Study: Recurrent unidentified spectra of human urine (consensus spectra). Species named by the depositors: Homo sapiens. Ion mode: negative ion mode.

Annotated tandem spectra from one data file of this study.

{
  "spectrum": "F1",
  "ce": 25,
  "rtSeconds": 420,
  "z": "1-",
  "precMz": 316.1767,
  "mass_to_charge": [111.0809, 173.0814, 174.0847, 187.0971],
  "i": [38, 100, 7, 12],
  "ion": ["C7H11O-", "C8H13O4- loss of C7H13NO2", "", "C9H15O4- loss of C6H11NO2"]
}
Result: Ion C15H26NO6-, likely [M-H]- of C15H27NO6; structure open. Confidence 0.96.

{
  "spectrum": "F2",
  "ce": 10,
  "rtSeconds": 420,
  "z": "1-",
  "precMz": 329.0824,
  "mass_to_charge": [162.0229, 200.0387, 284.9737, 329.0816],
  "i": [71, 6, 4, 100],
  "ion": ["C5H8NO3S- loss of C8H9NO3", "C8H10NO3S- loss of C5H7NO3", "", "C13H17N2O6S- (precursor)"]
}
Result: Composition C13H17N2O6S-; not identified further. Confidence 0.96.

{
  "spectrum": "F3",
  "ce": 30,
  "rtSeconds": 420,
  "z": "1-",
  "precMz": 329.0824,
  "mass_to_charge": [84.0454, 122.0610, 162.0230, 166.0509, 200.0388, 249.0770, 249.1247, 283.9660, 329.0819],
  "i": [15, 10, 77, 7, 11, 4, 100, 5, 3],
  "ion": ["C4H6NO-", "C7H8NO-", "C5H8NO3S- loss of C8H9NO3", "C8H8NO3- loss of C5H9NO3S", "C8H10NO3S- loss of C5H7NO3", "C13H13O5- loss of H4N2OS", "C13H17N2O3- loss of SO3", "", "C13H17N2O6S- (precursor)"]
}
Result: Composition C13H17N2O6S-; not identified further. Confidence 0.96.

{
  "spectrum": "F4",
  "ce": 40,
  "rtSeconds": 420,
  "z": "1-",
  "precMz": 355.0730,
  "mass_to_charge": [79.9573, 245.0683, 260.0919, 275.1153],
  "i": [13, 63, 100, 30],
  "ion": ["", "C11H9N4O3- loss of C2H6O3S", "C12H12N4O3-•", "C13H15N4O3- loss of SO3"]
}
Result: Composition C13H15N4O6S-; not identified further. Class: Organic sulfuric acids and derivatives. Confidence 0.96.

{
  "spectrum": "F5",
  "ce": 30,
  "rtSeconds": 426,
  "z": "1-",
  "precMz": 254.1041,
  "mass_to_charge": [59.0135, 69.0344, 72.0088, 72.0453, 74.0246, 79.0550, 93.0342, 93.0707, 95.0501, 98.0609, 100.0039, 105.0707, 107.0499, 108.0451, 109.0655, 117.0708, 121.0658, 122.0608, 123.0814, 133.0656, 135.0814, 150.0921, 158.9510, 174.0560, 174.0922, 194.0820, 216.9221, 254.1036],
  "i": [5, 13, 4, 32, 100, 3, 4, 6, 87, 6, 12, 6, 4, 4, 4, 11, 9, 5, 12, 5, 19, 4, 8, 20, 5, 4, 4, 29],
  "ion": ["C2H3O2- loss of C10H13NO3", "C4H5O- loss of C8H11NO4", "", "C3H6NO- loss of C9H10O4", "C2H4NO2- loss of C10H12O3", "", "", "C7H9- loss of C5H7NO5", "C6H7O- loss of C6H9NO4", "C5H8NO- loss of C7H8O4", "C3H2NO3- loss of C9H14O2", "C8H9- loss of C4H7NO5", "C7H7O- loss of C5H9NO4", "", "C7H9O- loss of C5H7NO4", "C9H9- loss of C3H7NO5", "C8H9O- loss of C4H7NO4", "C7H8NO- loss of C5H8O4", "C8H11O- loss of C4H5NO4", "C9H9O- loss of C3H7NO4", "C9H11O- loss of C3H5NO4", "", "", "C10H8NO2- loss of C2H8O3", "C11H12NO- loss of CH4O4", "", "", "C12H16NO5- (precursor)"]
}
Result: Composition C12H16NO5-; not identified further. Class: Carboxylic acids and derivatives. Confidence 0.99.

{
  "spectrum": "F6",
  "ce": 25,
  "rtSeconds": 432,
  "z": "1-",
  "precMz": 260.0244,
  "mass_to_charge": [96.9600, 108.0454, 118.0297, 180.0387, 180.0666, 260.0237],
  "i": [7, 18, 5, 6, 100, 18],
  "ion": ["HO4S- loss of C9H9NO2", "C6H6NO- loss of C3H4O5S", "C7H4NO- loss of C2H6O5S", "", "C9H10NO3- loss of SO3", "C9H10NO6S- (precursor)"]
}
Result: Ion C9H10NO6S-, likely [M-H]- of C9H11NO6S; structure open. Confidence 0.99.
Chance of each structure for C9H11NO6S [M-H]-: CC(O)C(=O)Nc1ccccc1OS(=O)(=O)O (in silico) (0.16) | tyrosine O-sulfate, NC(Cc1ccc(OS(=O)(=O)O)cc1)C(=O)O (0.14) | not listed (0.70)

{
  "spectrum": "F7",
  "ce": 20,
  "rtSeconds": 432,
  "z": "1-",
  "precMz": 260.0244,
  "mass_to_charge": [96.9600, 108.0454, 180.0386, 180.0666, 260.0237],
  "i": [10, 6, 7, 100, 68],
  "ion": ["HO4S- loss of C9H9NO2", "C6H6NO- loss of C3H4O5S", "", "C9H10NO3- loss of SO3", "C9H10NO6S- (precursor)"]
}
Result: Ion C9H10NO6S-, likely [M-H]- of C9H11NO6S; structure open. Class: Organic sulfuric acids and derivatives. Confidence 0.98.
Chance of each structure for C9H11NO6S [M-H]-: CC(O)C(=O)Nc1ccccc1OS(=O)(=O)O (in silico) (0.16) | tyrosine O-sulfate, NC(Cc1ccc(OS(=O)(=O)O)cc1)C(=O)O (0.14) | not listed (0.70)

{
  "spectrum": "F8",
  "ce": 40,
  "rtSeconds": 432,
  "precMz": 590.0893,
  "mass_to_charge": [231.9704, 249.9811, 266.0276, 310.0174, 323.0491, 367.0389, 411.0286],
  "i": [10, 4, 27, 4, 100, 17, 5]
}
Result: No annotation.

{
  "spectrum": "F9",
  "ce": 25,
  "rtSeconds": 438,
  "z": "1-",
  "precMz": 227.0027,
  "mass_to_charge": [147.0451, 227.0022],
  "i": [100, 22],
  "ion": ["C9H7O2- loss of SO3", "C9H7O5S- (precursor)"]
}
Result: Ion C9H7O5S-, likely [M-H]- of C9H8O5S; structure open. Confidence 0.95.
Chance of each structure for C9H8O5S [M-H]-: {3-[(1E)-3-oxoprop-1-en-1-yl]phenyl}oxidanesulfonic acid, O=CC=Cc1cccc(OS(=O)(=O)O)c1 (0.07) | {4-[(1E)-3-oxoprop-1-en-1-yl]phenyl}oxidanesulfonic acid, O=CC=Cc1ccc(OS(=O)(=O)O)cc1 (0.06) | sulfo 3-phenylprop-2-enoate, O=C(C=Cc1ccccc1)OS(=O)(=O)O (0.05) | not listed (0.82)

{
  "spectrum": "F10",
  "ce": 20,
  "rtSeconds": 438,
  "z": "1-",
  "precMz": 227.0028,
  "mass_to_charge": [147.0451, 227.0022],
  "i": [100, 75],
  "ion": ["C9H7O2- loss of SO3", "C9H7O5S- (precursor)"]
}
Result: Ion C9H7O5S-, likely [M-H]- of C9H8O5S; structure open. Confidence 0.95.
Chance of each structure for C9H8O5S [M-H]-: {3-[(1E)-3-oxoprop-1-en-1-yl]phenyl}oxidanesulfonic acid, O=CC=Cc1cccc(OS(=O)(=O)O)c1 (0.07) | {4-[(1E)-3-oxoprop-1-en-1-yl]phenyl}oxidanesulfonic acid, O=CC=Cc1ccc(OS(=O)(=O)O)cc1 (0.06) | sulfo 3-phenylprop-2-enoate, O=C(C=Cc1ccccc1)OS(=O)(=O)O (0.05) | not listed (0.82)

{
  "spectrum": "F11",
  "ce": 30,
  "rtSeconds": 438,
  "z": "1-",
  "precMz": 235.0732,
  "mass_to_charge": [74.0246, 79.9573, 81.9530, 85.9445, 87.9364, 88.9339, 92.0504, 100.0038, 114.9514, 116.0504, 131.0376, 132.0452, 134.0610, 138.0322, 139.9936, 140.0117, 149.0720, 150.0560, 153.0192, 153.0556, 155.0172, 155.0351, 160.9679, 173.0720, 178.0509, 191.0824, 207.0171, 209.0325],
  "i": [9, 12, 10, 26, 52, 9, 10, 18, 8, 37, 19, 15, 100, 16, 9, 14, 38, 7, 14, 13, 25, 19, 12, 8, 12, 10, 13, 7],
  "ion": ["C2H4NO2- loss of C9H7NO2", "", "", "", "", "", "C6H6N- loss of C5H5NO4", "C3H2NO3- loss of C8H9NO", "", "C8H6N- loss of C3H5NO4", "C8H5NO-•", "C8H6NO- loss of C3H5NO3", "C8H8NO- loss of C3H3NO3", "C7H6O3-•", "", "C6H4O4-•", "C8H9N2O- loss of C3H2O3", "C8H8NO2- loss of C3H3NO2", "C7H5O4- loss of C4H6N2", "C8H9O3- loss of C3H2N2O", "", "C7H7O4- loss of C4H4N2", "", "C10H9N2O- loss of CH2O3", "C9H8NO3- loss of C2H3NO", "C10H11N2O2- loss of CO2", "", ""]
}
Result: Ion C11H11N2O4-, likely [M-H]- of C11H12N2O4; structure open. Confidence 0.99.

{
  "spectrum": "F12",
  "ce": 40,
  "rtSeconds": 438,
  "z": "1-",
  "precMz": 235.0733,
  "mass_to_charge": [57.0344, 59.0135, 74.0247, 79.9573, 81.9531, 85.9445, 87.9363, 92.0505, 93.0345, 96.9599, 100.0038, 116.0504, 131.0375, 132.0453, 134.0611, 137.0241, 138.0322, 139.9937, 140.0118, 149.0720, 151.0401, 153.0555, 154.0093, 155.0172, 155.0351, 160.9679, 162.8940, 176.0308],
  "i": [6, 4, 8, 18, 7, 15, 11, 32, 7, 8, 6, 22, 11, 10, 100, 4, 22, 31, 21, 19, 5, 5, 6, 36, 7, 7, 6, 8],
  "ion": ["C3H5O- loss of C8H6N2O3", "C2H3O2- loss of C9H8N2O2", "C2H4NO2- loss of C9H7NO2", "", "", "", "", "C6H6N- loss of C5H5NO4", "C6H5O- loss of C5H6N2O3", "", "C3H2NO3- loss of C8H9NO", "C8H6N- loss of C3H5NO4", "C8H5NO-•", "C8H6NO- loss of C3H5NO3", "C8H8NO- loss of C3H3NO3", "C7H5O3- loss of C4H6N2O", "C7H6O3-•", "", "C6H4O4-•", "C8H9N2O- loss of C3H2O3", "C8H7O3- loss of C3H4N2O", "C8H9O3- loss of C3H2N2O", "", "", "C7H7O4- loss of C4H4N2", "", "", ""]
}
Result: Ion C11H11N2O4-, likely [M-H]- of C11H12N2O4; structure open. Confidence 0.99.

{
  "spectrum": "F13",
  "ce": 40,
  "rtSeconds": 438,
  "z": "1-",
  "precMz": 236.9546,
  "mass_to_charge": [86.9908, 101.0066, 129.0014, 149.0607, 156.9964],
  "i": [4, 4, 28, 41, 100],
  "ion": ["", "", "C5H5O2S- loss of CO4S", "", "C6H5O3S- loss of SO3"]
}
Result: Ion C6H5O6S2-, likely [M-H]- of C6H6O6S2; structure open. Confidence 0.92.
Chance of each structure for C6H6O6S2 [M-H]-: 1,3-Benzenedisulfonic acid, O=S(=O)(O)c1cccc(S(=O)(=O)O)c1 (0.20) | sulfosulfonyloxybenzene, O=S(=O)(O)S(=O)(=O)Oc1ccccc1 (0.04) | O=S(O)c1cccc(OS(=O)(=O)O)c1 (in silico) (0.03) | not listed (0.73)

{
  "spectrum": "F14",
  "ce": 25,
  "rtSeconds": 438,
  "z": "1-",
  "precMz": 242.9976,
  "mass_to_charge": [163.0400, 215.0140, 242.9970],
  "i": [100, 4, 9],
  "ion": ["C9H7O3- loss of SO3", "", "C9H7O6S- (precursor)"]
}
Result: Ion C9H7O6S-, likely [M-H]- of C9H8O6S; structure open. Confidence 0.93.
Chance of each structure for C9H8O6S [M-H]-: 4-Hydroxycinnamic acid sulfate, O=C(O)C=Cc1ccc(OS(=O)(=O)O)cc1 (0.28) | not listed (0.72)

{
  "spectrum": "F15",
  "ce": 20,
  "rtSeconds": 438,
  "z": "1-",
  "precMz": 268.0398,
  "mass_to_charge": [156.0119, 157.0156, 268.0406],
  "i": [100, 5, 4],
  "ion": ["C6H6NO2S- loss of C4H4N2O2", "", "C10H10N3O4S- (precursor)"]
}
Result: Composition C10H10N3O4S-; not identified further. Confidence 0.90.
Chance of each structure for C10H11N3O4S [M-H]-: 5-Hydroxysulfamethoxazole, Nc1ccc(S(=O)(=O)Nc2cc(CO)on2)cc1 (0.18) | not listed (0.82)

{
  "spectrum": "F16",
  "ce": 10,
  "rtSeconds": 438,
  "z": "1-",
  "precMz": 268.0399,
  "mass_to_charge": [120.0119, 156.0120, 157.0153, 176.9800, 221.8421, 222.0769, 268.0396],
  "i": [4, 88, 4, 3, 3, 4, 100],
  "ion": ["", "C6H6NO2S- loss of C4H4N2O2", "", "", "", "", "C10H10N3O4S- (precursor)"]
}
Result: Composition C10H10N3O4S-; not identified further. Class: Benzene and substituted derivatives. Confidence 0.90.
Chance of each structure for C10H11N3O4S [M-H]-: 5-Hydroxysulfamethoxazole, Nc1ccc(S(=O)(=O)Nc2cc(CO)on2)cc1 (0.18) | not listed (0.82)

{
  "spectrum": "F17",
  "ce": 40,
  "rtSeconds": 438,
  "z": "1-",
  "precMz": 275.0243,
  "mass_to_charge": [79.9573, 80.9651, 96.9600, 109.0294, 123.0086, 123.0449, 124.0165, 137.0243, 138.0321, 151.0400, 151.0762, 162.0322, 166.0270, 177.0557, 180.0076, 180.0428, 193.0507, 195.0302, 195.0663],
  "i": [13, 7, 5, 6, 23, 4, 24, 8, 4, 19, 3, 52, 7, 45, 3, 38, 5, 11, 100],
  "ion": ["", "HO3S- loss of C10H10O4", "HO4S- loss of C10H10O3", "C6H5O2- loss of C4H6O5S", "", "", "C6H4O3-•", "C7H5O3- loss of C3H6O4S", "", "C8H7O3- loss of C2H4O4S", "", "C9H6O3-•", "", "C10H9O3- loss of H2O4S", "", "C9H8O4-•", "C10H9O4- loss of H2O3S", "C9H7O5- loss of CH4O2S", "C10H11O4- loss of SO3"]
}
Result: Ion C10H11O7S-, likely [M-H]- of C10H12O7S; structure open. Confidence 0.99.

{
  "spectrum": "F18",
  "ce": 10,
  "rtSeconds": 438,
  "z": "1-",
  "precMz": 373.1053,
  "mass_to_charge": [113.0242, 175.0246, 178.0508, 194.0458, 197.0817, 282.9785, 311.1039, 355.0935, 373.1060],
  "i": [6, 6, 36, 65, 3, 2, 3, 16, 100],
  "ion": ["C5H5O3-", "C6H7O6- loss of C12H10N2O", "C9H8NO3- loss of C9H9NO4", "C9H8NO4- loss of C9H9NO3", "C10H13O4- loss of C8H4N2O3", "", "C17H15N2O4- loss of CH2O3", "C18H15N2O6- loss of H2O", "C18H17N2O7- (precursor)"]
}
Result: Ion C18H17N2O7-; neutral C18H18N2O7, RDBE 11; structure open.

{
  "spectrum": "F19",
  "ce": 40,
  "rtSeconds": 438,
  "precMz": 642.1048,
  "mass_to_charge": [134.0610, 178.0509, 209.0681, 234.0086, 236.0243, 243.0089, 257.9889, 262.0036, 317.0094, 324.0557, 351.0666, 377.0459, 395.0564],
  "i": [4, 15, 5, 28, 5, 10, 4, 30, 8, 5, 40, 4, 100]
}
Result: Not annotated.

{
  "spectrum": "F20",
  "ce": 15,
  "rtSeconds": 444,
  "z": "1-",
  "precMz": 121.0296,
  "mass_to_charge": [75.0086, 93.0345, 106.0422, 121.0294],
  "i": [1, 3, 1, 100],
  "ion": ["", "C6H5O- loss of CO", "", "C7H5O2- (precursor)"]
}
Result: Ion C7H5O2-, likely [M-H]- of C7H6O2; structure open. Confidence 0.98.
Chance of each structure for C7H6O2 [M-H]-: 3-Hydroxybenzaldehyde, O=Cc1cccc(O)c1 (0.26) | 2-hydroxy-4-methylidenecyclohexa-2,5-dien-1-one, C=C1C=CC(=O)C(O)=C1 (0.04) | 2-Hydroxybenzaldehyde, O=Cc1ccccc1O (0.03) | not listed (0.67)

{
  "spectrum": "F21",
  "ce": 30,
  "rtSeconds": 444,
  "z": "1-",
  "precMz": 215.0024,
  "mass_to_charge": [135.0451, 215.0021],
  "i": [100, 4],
  "ion": ["C8H7O2- loss of SO3", "C8H7O5S- (precursor)"]
}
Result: Ion C8H7O5S-, likely [M-H]- of C8H8O5S; structure open. Confidence 0.91.
Chance of each structure for C8H8O5S [M-H]-: 4-acetylphenyl hydrogen sulfate, CC(=O)c1ccc(OS(=O)(=O)O)cc1 (0.07) | 4-ethenyl-2,3-dihydroxybenzenesulfonic acid, C=Cc1ccc(S(=O)(=O)O)c(O)c1O (0.04) | 3-acetylphenol sulfate, CC(=O)c1cccc(OS(=O)(=O)O)c1 (0.04) | (3-formyl-4-methylphenyl) hydrogen sulfate, Cc1ccc(OS(=O)(=O)O)cc1C=O (0.03) | not listed (0.82)

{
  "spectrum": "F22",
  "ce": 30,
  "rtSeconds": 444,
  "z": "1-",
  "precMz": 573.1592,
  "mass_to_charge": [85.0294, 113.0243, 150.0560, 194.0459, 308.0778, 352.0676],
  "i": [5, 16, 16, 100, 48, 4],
  "ion": ["C4H5O2-", "C5H5O3-", "C8H8NO2-", "C9H8NO4-", "C14H14NO7-", "C15H14NO9-"]
}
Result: Ion C23H29N2O15-, likely [M-H]- of C23H30N2O15; structure open. Confidence 0.97.
